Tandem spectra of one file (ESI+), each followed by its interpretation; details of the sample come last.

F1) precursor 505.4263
505.4236 : 9999 "C32H57O4+ (precursor)", 469.4033 : 6332 "C32H53O2+ (2 H2O lost)", 487.4135 : 3010 "C32H55O3+ (H2O lost)", 251.2011 : 1665 "C16H27O2+", 237.1844 : 1457 "C15H25O2+", 451.3909 : 1139 "C32H51O+ (3 H2O lost)", 95.0856 : 1125 "C7H11+", 445.4042 : 1050 "C30H53O2+ (C2H4O2 lost)", 81.0695 : 892 "C6H9+", 459.4209 : 774 "C31H55O2+ (CH2O2 lost)"
Ion formula C32H57O4+; adduct and structure open. Likely class: Fatty Acyls. Confidence 0.97.

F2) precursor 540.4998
540.4993 : 9999 "C33H66NO4+ (precursor)", 85.0285 : 2475 "C4H5O2+", 60.0812 : 548 "C3H10N+", 481.4247 : 484 "C30H57O4+ (C3H9N lost)", 104.1070 : 355 "C5H14NO+", 105.1104 : 128, 144.1021 : 71, 482.4280 : 56, 57.0702 : 54, 71.0859 : 54
CAR 26:0, C33H65NO4, [M+H]+; acylcarnitine by its class-specific fragments.

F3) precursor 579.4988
561.4854 : 9999 "C36H65O4+ (H2O lost)", 579.4958 : 5698 "C36H67O5+ (precursor)", 97.1009 : 2746 "C7H13+", 185.1171 : 2505 "C10H17O3+", 83.0856 : 2389 "C6H11+", 81.0698 : 1965 "C6H9+", 543.4736 : 1776, 111.1165 : 1680 "C8H15+", 171.1012 : 1540 "C9H15O3+", 139.1112 : 1413 "C9H15O+"
Precursor ion composition C36H67O5+; no structure assigned.

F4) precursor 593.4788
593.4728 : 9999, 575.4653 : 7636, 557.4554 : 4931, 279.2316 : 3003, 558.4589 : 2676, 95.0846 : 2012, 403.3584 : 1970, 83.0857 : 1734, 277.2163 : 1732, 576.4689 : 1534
No confident match or formula.

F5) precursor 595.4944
559.4717 : 9999 "C36H63O4+ (2 H2O lost)", 577.4821 : 7846 "C36H65O5+ (H2O lost)", 405.3721 : 7699 "C27H49O2+ (C9H18O4 lost)", 185.1171 : 5497 "C10H17O3+", 391.3565 : 4353 "C26H47O2+", 279.2315 : 4343 "C18H31O2+", 139.1115 : 3186 "C9H15O+", 375.3614 : 3034 "C26H47O+", 97.1009 : 2820 "C7H13+", 435.3463 : 2705 "C27H47O4+ (C9H20O2 lost)"
Best ion formula, uncertain: C36H67O6+. Confidence 0.73.

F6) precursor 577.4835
185.1174 : 9999 "C10H17O3+", 559.4717 : 7436 "C36H63O4+ (H2O lost)", 577.4825 : 6742 "C36H65O5+ (precursor)", 139.1117 : 6581 "C9H15O+", 375.3622 : 4431 "C26H47O+", 391.3566 : 3386 "C26H47O2+ (C10H18O3 lost)", 121.1009 : 3139 "C9H13+", 279.2318 : 2639 "C18H31O2+", 97.1010 : 2561 "C7H13+", 81.0700 : 2373 "C6H9+"
Best ion formula, uncertain: C36H65O5+. Confidence 0.71.

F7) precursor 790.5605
790.5588 : 9999 "C42H81NO10P+ (precursor)", 184.0736 : 8954 "C5H15NO4P+", 772.5460 : 529 "C42H79NO9P+ (H2O lost)", 650.4369 : 478 "C33H65NO9P+ (C9H16O lost)", 690.4700 : 294, 86.0963 : 196
Ion C42H81NO10P+, likely [M+H]+ of C42H80NO10P; structure open. Confidence 0.92.

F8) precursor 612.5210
559.4717 : 9999 "C36H63O4+ (2 H2O + NH3 lost)", 577.4820 : 5927 "C36H65O5+ (H2O + NH3 lost)", 391.3566 : 4541 "C26H47O2+", 435.3469 : 4274, 279.2317 : 4033 "C18H31O2+", 405.3724 : 3198 "C27H49O2+", 185.1169 : 2231 "C10H17O3+", 277.2157 : 1385 "C18H29O2+", 560.4742 : 1285, 375.3622 : 1057 "C26H47O+"
Ion C36H70NO6+, likely [M+NH4]+ of C36H66O6; structure open. Confidence 0.93.

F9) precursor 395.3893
57.0700 : 9999 "C4H9+", 71.0857 : 9657 "C5H11+", 85.1013 : 5683 "C6H13+", 83.0856 : 4384 "C6H11+", 97.1013 : 3801 "C7H13+", 69.0698 : 3613 "C5H9+", 81.0697 : 3137 "C6H9+", 135.1169 : 3127 "C10H15+", 43.0547 : 2491 "C3H7+", 95.0854 : 2425 "C7H11+"
Ion formula C26H51O2+; adduct and structure open. Likely class: Fatty Acyls. Confidence 0.99.

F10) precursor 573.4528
573.4513 : 9999 "C36H61O5+ (precursor)", 555.4403 : 9794 "C36H59O4+ (H2O lost)", 171.1014 : 4262 "C9H15O3+", 537.4304 : 3615 "C36H57O3+ (2 H2O lost)", 385.3449 : 2763 "C27H45O+ (C9H16O4 lost)", 125.0958 : 2230 "C8H13O+", 95.0862 : 1938 "C7H11+", 279.2316 : 1931 "C18H31O2+", 97.1014 : 1597 "C7H13+", 317.2473 : 1561 "C21H33O2+"
Ion formula C36H61O5+; adduct and structure open. Confidence 0.96.

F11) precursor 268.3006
268.2997 : 9999 "C18H38N+ (precursor)", 55.0546 : 5912 "C4H7+", 69.0704 : 5131 "C5H9+ (C13H29N lost)", 57.0703 : 4658 "C4H9+", 83.0856 : 4355 "C6H11+ (C12H27N lost)", 43.0547 : 2793 "C3H7+", 97.1009 : 2379 "C7H13+ (C11H25N lost)", 71.0860 : 1850 "C5H11+ (C13H27N lost)", 85.1015 : 1048 "C6H13+ (C12H25N lost)", 41.0390 : 569 "C3H5+"
Ion formula C18H38N+; adduct and structure open. Likely class: Harmala alkaloids. Confidence 1.00.

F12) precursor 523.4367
505.4240 : 9999 "C32H57O4+ (H2O lost)", 469.4034 : 3737 "C32H53O2+ (3 H2O lost)", 487.4138 : 3474 "C32H55O3+ (2 H2O lost)", 104.1066 : 2106, 81.0699 : 1842 "C6H9+", 184.0728 : 1739 "C9H12O4+•", 97.1004 : 1507 "C7H13+", 57.0700 : 1285 "C4H9+", 123.1164 : 1164 "C9H15+", 95.0857 : 1155 "C7H11+"
Best ion formula, uncertain: C32H59O5+. Confidence 0.54.

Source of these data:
Species: Homo sapiens
Instrument: 6545 Q-TOF LC/MS
Study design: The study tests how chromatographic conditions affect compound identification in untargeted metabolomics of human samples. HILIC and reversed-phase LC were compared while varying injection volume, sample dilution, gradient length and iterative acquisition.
Sample metadata: dose: 50 uL injection
Dataset: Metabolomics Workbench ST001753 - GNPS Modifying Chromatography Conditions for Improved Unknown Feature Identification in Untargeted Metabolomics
Keywords: GNPS
MassIVE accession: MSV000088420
